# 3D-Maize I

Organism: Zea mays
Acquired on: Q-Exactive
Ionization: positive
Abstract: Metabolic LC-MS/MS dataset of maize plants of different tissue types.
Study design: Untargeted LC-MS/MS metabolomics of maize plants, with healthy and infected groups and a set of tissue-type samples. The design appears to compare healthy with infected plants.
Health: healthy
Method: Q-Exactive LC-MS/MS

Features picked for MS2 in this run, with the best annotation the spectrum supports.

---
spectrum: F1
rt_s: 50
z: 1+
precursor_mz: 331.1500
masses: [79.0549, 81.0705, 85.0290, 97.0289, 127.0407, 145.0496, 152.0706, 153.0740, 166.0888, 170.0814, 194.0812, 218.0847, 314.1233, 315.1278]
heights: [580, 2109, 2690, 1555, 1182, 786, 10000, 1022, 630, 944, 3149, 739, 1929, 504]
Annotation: Composition C14H23N2O7+; not identified further. Confidence 1.00.
Assigned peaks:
79.0549: C6H7+
81.0705: C6H9+
85.0290: C4H5O2+
97.0289: C5H5O2+
145.0496: C6H9O4+
152.0706: C8H10NO2+
170.0814: C8H12NO3+
194.0812: C10H12NO3+
314.1233: C14H20NO7+ (loss of NH3)

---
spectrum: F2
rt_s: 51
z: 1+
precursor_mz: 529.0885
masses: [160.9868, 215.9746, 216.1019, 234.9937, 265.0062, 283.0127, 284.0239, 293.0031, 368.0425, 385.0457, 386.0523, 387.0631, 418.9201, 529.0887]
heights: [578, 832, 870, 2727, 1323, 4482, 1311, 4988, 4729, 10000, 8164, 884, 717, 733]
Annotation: Not annotated.

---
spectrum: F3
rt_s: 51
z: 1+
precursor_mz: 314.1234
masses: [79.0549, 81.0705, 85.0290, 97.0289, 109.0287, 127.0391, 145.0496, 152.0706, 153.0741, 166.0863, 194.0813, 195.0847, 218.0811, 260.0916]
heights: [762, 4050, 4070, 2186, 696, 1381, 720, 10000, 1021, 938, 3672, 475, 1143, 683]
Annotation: Composition C14H20NO7+; not identified further. Confidence 1.00.
Assigned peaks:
79.0549: C6H7+
81.0705: C6H9+
85.0290: C4H5O2+
97.0289: C5H5O2+
109.0287: C6H5O2+
127.0391: C6H7O3+
145.0496: C6H9O4+
152.0706: C8H10NO2+
166.0863: C9H12NO2+
194.0813: C10H12NO3+
218.0811: C12H12NO3+ (loss of C2H8O4)
260.0916: C14H14NO4+ (loss of 3 H2O)

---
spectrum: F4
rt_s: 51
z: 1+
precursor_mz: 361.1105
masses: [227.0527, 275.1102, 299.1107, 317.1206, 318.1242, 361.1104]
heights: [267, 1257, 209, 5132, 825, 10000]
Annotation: C13H22NaO10+; most likely C13H22O10 as [M+Na]+. No structure assigned. Confidence 0.98.
Assigned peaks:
227.0527: C8H12NaO6+
275.1102: C10H20NaO7+ (loss of C3H2O3)
299.1107: C12H20NaO7+ (loss of CH2O3)
317.1206: C12H22NaO8+ (loss of CO2)
361.1104: C13H22NaO10+ (precursor)

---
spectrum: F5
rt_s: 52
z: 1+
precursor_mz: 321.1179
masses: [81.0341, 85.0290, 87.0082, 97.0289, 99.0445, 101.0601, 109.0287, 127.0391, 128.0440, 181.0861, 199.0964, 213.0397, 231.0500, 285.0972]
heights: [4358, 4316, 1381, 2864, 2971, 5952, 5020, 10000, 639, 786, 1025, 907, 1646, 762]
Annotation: Composition C13H21O9+; not identified further. Confidence 0.99.
Assigned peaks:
81.0341: C5H5O+
85.0290: C4H5O2+
87.0082: C3H3O3+
97.0289: C5H5O2+
99.0445: C5H7O2+
101.0601: C5H9O2+
109.0287: C6H5O2+
127.0391: C6H7O3+
181.0861: C10H13O3+
199.0964: C10H15O4+
231.0500: C9H11O7+ (loss of C4H10O2)
285.0972: C13H17O7+ (loss of 2 H2O)
